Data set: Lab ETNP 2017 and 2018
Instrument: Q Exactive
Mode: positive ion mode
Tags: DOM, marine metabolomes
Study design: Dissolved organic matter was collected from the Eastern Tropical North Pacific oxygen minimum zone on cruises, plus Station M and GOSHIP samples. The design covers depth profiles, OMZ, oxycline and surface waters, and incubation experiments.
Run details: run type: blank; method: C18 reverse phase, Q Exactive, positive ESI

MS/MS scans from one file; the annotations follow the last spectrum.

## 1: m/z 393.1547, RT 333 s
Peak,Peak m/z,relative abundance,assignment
1,393.1552,100,precursor
2,375.1442,43,C20H23O7+ (H2O lost)
3,375.1008,15,
4,357.1338,32,C20H21O6+ (2 H2O lost)
5,347.1510,32,
6,329.1394,43,C19H21O5+ (CH2O2 + H2O lost)
7,329.1024,15,C18H17O6+ (C2H8O2 lost)
8,311.1281,23,C19H19O4+ (CH6O4 lost)
9,301.1441,22,C18H21O4+ (C2H4O4 lost)
10,301.1080,14,C17H17O5+ (C3H8O3 lost)
11,287.1284,17,C17H19O4+ (C3H6O4 lost)
12,283.1335,27,C18H19O3+ (C2H6O5 lost)
13,273.1128,14,C16H17O4+ (C4H8O4 lost)
14,269.1180,20,C17H17O3+ (C3H8O5 lost)
15,255.1379,24,C17H19O2+ (C3H6O6 lost)
16,241.1224,17,C16H17O2+ (C4H8O6 lost)
17,229.1227,14,C15H17O2+ (C5H8O6 lost)
18,227.1073,18,C15H15O2+ (C5H10O6 lost)
## 2: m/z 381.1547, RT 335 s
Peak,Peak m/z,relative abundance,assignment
1,381.1557,100,precursor
2,363.1452,91,C19H23O7+ (H2O lost)
3,345.1339,71,C19H21O6+ (2 H2O lost)
4,335.1499,59,C18H23O6+ (CH2O2 lost)
5,317.1391,88,C18H21O5+ (CH2O2 + H2O lost)
6,303.1238,35,C17H19O5+ (C2H6O3 lost)
7,299.1649,33,
8,299.1284,75,C18H19O4+ (CH6O4 lost)
9,289.1442,42,C17H21O4+ (C2H4O4 lost)
10,275.1285,53,C16H19O4+ (C3H6O4 lost)
11,271.1335,61,C17H19O3+ (C2H6O5 lost)
12,257.1179,53,C16H17O3+ (C3H8O5 lost)
13,253.1227,36,C17H17O2+ (C2H8O6 lost)
14,243.1389,41,C16H19O2+ (C3H6O6 lost)
15,229.1225,47,C15H17O2+ (C4H8O6 lost)
16,215.1068,38,C14H15O2+ (C5H10O6 lost)
17,211.1125,30,C15H15O+ (C4H10O7 lost)
18,173.0965,34,C12H13O+
## 3: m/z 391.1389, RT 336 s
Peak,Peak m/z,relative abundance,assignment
1,391.1385,38,precursor
2,373.1700,8,
3,373.1254,8,
4,355.1571,5,
5,345.1340,8,C19H21O6+ (CH2O2 lost)
6,327.1609,5,
7,327.1244,7,
8,309.1489,4,
9,299.1283,6,C18H19O4+ (C2H4O4 lost)
10,285.1132,4,
11,281.1543,4,
12,281.1179,5,C18H17O3+ (C2H6O5 lost)
13,271.1336,4,
14,253.1226,5,C17H17O2+ (C3H6O6 lost)
15,225.0913,4,
16,211.1117,4,
17,167.0340,10,C8H7O4+
18,149.0235,100,C8H5O3+
## 4: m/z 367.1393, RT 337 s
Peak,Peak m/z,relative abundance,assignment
1,367.1404,100,precursor
2,349.1676,34,
3,349.1295,68,C18H21O7+ (H2O lost)
4,331.1559,33,
5,331.1187,51,C18H19O6+ (2 H2O lost)
6,321.1343,51,C17H21O6+ (CH2O2 lost)
7,303.1597,36,
8,303.1232,65,C17H19O5+ (CH2O2 + H2O lost)
9,285.1491,31,
10,285.1129,40,C17H17O4+ (CH6O4 lost)
11,275.1284,40,C16H19O4+ (C2H4O4 lost)
12,257.1175,40,C16H17O3+ (C2H6O5 lost)
13,243.1384,31,C16H19O2+ (C2H4O6 lost)
14,243.1019,30,C15H15O3+ (C3H8O5 lost)
15,229.1228,40,C15H17O2+ (C3H6O6 lost)
16,215.1074,41,C14H15O2+ (C4H8O6 lost)
17,213.1274,27,C15H17O+ (C3H6O7 lost)
18,173.0964,27,C12H13O+ (C6H10O7 lost)
## 5: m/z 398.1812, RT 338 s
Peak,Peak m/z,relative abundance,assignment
1,398.1798,20,precursor
2,381.1560,69,
3,381.1160,21,
4,380.1380,20,
5,363.1817,21,
6,363.1446,100,C19H23O7+ (H2O + NH3 lost)
7,363.1064,23,
8,345.1336,58,C19H21O6+ (2 H2O + NH3 lost)
9,335.1491,55,C18H23O6+ (CH5NO2 lost)
10,335.1117,22,
11,327.1225,21,C19H19O5+ (H9NO3 lost)
12,317.1389,68,C18H21O5+ (CH7NO3 lost)
13,303.1242,22,
14,299.1280,42,C18H19O4+ (CH9NO4 lost)
15,289.1437,27,C17H21O4+ (C2H7NO4 lost)
16,271.1334,28,C17H19O3+ (C2H9NO5 lost)
17,253.1223,19,C17H17O2+ (C2H11NO6 lost)
18,229.1227,25,C15H17O2+ (C4H11NO6 lost)
## 6: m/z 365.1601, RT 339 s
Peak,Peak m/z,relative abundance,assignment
1,365.1614,100,precursor
2,347.1508,61,
3,347.1140,45,
4,329.1390,44,C19H21O5+ (2 H2O lost)
5,319.1556,41,
6,319.1185,35,C17H19O6+ (C2H6O lost)
7,301.1440,65,C18H21O4+ (CH2O2 + H2O lost)
8,301.1080,45,C17H17O5+ (C2H8O2 lost)
9,283.1335,41,C18H19O3+ (CH6O4 lost)
10,273.1492,35,C17H21O3+ (C2H4O4 lost)
11,273.1133,36,C16H17O4+ (C3H8O3 lost)
12,255.1391,39,C17H19O2+ (C2H6O5 lost)
13,255.1016,29,C16H15O3+ (C3H10O4 lost)
14,245.1172,29,C15H17O3+ (C4H8O4 lost)
15,241.1221,29,C16H17O2+ (C3H8O5 lost)
16,229.1225,30,C15H17O2+ (C4H8O5 lost)
17,185.1330,29,C14H17+ (C5H8O7 lost)
18,171.1172,30,C13H15+ (C6H10O7 lost)
## 7: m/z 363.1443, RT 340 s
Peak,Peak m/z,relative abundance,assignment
1,363.1448,100,precursor
2,345.1726,22,
3,345.1346,44,C19H21O6+ (H2O lost)
4,327.1554,17,
5,327.1267,19,
6,317.1392,34,C18H21O5+ (CH2O2 lost)
7,299.1649,21,
8,299.1285,40,C18H19O4+ (CH2O2 + H2O lost)
9,271.1335,29,C17H19O3+ (C2H4O4 lost)
10,257.1176,28,C16H17O3+ (C3H6O4 lost)
11,253.1235,20,C17H17O2+ (C2H6O5 lost)
12,243.1385,17,C16H19O2+ (C3H4O5 lost)
13,225.1277,18,C16H17O+ (C3H6O6 lost)
14,215.1071,17,C14H15O2+ (C5H8O5 lost)
15,211.1118,19,C15H15O+ (C4H8O6 lost)
16,197.0964,17,C14H13O+ (C5H10O6 lost)
17,183.1169,17,C14H15+ (C5H8O7 lost)
18,157.1015,20,C12H13+
## 8: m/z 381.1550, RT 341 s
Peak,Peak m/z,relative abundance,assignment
1,381.1547,100,precursor
2,363.1468,84,
3,345.1348,60,
4,335.1506,40,
5,317.1394,92,C18H21O5+ (CH2O2 + H2O lost)
6,303.1236,34,C17H19O5+ (C2H6O3 lost)
7,299.1287,51,C18H19O4+ (CH6O4 lost)
8,289.1440,42,C17H21O4+ (C2H4O4 lost)
9,271.1331,55,C17H19O3+ (C2H6O5 lost)
10,257.1177,45,C16H17O3+ (C3H8O5 lost)
11,253.1227,29,C17H17O2+ (C2H8O6 lost)
12,243.1383,42,C16H19O2+ (C3H6O6 lost)
13,229.1227,42,C15H17O2+ (C4H8O6 lost)
14,215.1069,34,C14H15O2+ (C5H10O6 lost)
15,211.1123,30,C15H15O+ (C4H10O7 lost)
16,173.0963,32,C12H13O+
17,171.1171,34,C13H15+
18,157.1012,30,C12H13+
## 9: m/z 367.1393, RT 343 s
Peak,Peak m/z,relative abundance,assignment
1,367.1381,100,precursor
2,349.1670,29,
3,349.1282,63,C18H21O7+ (H2O lost)
4,331.1547,32,
5,331.1180,38,C18H19O6+ (2 H2O lost)
6,321.1344,38,C17H21O6+ (CH2O2 lost)
7,303.1600,27,
8,303.1233,62,C17H19O5+ (CH2O2 + H2O lost)
9,285.1490,31,
10,285.1127,38,C17H17O4+ (CH6O4 lost)
11,275.1284,44,C16H19O4+ (C2H4O4 lost)
12,261.1121,26,C15H17O4+ (C3H6O4 lost)
13,257.1177,46,C16H17O3+ (C2H6O5 lost)
14,243.1017,28,C15H15O3+ (C3H8O5 lost)
15,229.1228,34,C15H17O2+ (C3H6O6 lost)
16,215.1071,28,C14H15O2+ (C4H8O6 lost)
17,173.0963,26,C12H13O+ (C6H10O7 lost)
18,157.1012,23,C12H13+
## 10: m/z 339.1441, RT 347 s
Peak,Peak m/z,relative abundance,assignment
1,339.1438,100,precursor
2,321.1341,69,C17H21O6+ (H2O lost)
3,303.1232,57,C17H19O5+ (2 H2O lost)
4,293.1393,51,C16H21O5+ (CH2O2 lost)
5,275.1283,79,C16H19O4+ (CH2O2 + H2O lost)
6,257.1174,45,C16H17O3+ (CH6O4 lost)
7,247.1328,43,C15H19O3+ (C2H4O4 lost)
8,233.1173,36,C14H17O3+ (C3H6O4 lost)
9,231.1378,26,C15H19O2+ (C2H4O5 lost)
10,229.1227,51,C15H17O2+ (C2H6O5 lost)
11,215.1070,33,C14H15O2+ (C3H8O5 lost)
12,205.1231,27,C13H17O2+ (C4H6O5 lost)
13,203.1072,26,C13H15O2+ (C4H8O5 lost)
14,187.1122,35,C13H15O+ (C4H8O6 lost)
15,173.0965,31,C12H13O+ (C5H10O6 lost)
16,111.0806,52,C7H11O+
17,100.0474,35,
18,99.0442,77,C5H7O2+
## 11: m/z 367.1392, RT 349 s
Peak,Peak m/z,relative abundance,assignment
1,367.1375,100,precursor
2,349.1672,35,
3,349.1288,69,C18H21O7+ (H2O lost)
4,331.1548,45,
5,331.1178,48,C18H19O6+ (2 H2O lost)
6,321.1342,48,C17H21O6+ (CH2O2 lost)
7,303.1595,40,
8,303.1233,65,C17H19O5+ (CH2O2 + H2O lost)
9,285.1488,42,
10,285.1130,44,C17H17O4+ (CH6O4 lost)
11,275.1282,41,C16H19O4+ (C2H4O4 lost)
12,257.1176,45,C16H17O3+ (C2H6O5 lost)
13,243.1020,34,C15H15O3+ (C3H8O5 lost)
14,229.1227,42,C15H17O2+ (C3H6O6 lost)
15,215.1076,40,C14H15O2+ (C4H8O6 lost)
16,213.1276,30,C15H17O+ (C3H6O7 lost)
17,173.0962,30,C12H13O+ (C6H10O7 lost)
18,171.1170,33,C13H15+ (C5H8O8 lost)
## 12: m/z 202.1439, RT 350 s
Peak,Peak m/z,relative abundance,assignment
1,185.1174,19,C10H17O3+ (NH3 lost)
2,184.1335,100,C10H18NO2+ (H2O lost)
3,167.1069,84,C10H15O2+ (H2O + NH3 lost)
4,166.1228,5,C10H16NO+ (2 H2O lost)
5,156.1385,13,C9H18NO+ (CH2O2 lost)
6,149.0963,24,C10H13O+ (2 H2O + NH3 lost)
7,139.1119,33,C9H15O+ (CH5NO2 lost)
8,138.1279,22,C9H16N+ (CH2O2 + H2O lost)
9,131.0857,8,C10H11+ (H9NO3 lost)
10,121.1013,50,C9H13+ (CH7NO3 lost)
11,109.0649,6,C7H9O+ (C3H11NO2 lost)
12,107.0857,18,C8H11+ (C2H9NO3 lost)
13,97.1013,9,C7H13+ (C3H7NO3 lost)
14,97.0648,5,C6H9O+ (C4H11NO2 lost)
15,95.0857,6,C7H11+ (C3H9NO3 lost)
16,93.0700,12,C7H9+ (C3H11NO3 lost)
17,81.0702,11,C6H9+ (C4H11NO3 lost)
18,79.0545,5,C6H7+ (C4H13NO3 lost)

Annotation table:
1 (393.1547): Composition C20H25O8+; not identified further.
2 (381.1547): Composition C19H25O8+; not identified further. (p = 1.00)
3 (391.1389): Ion formula probably C20H23O8+. Another ion of the same compound would help confirm this.
4 (367.1393): Likely formula C18H22O8 ([M+H]+, ion C18H23O8+).
5 (398.1812): Likely formula C19H24O8 ([M+NH4]+, ion C19H28NO8+).
6 (365.1601): Likely formula C19H24O7 ([M+H]+, ion C19H25O7+). (p = 0.92)
7 (363.1443): Composition C19H23O7+; not identified further.
8 (381.1550): Likely formula C19H24O8 ([M+H]+, ion C19H25O8+).
9 (367.1393): Likely formula C18H22O8 ([M+H]+, ion C18H23O8+).
10 (339.1441): Likely formula C17H22O7 ([M+H]+, ion C17H23O7+).
11 (367.1392): Likely formula C18H22O8 ([M+H]+, ion C18H23O8+).
12 (202.1439): Composition C10H20NO3+; not identified further. (p = 1.00)
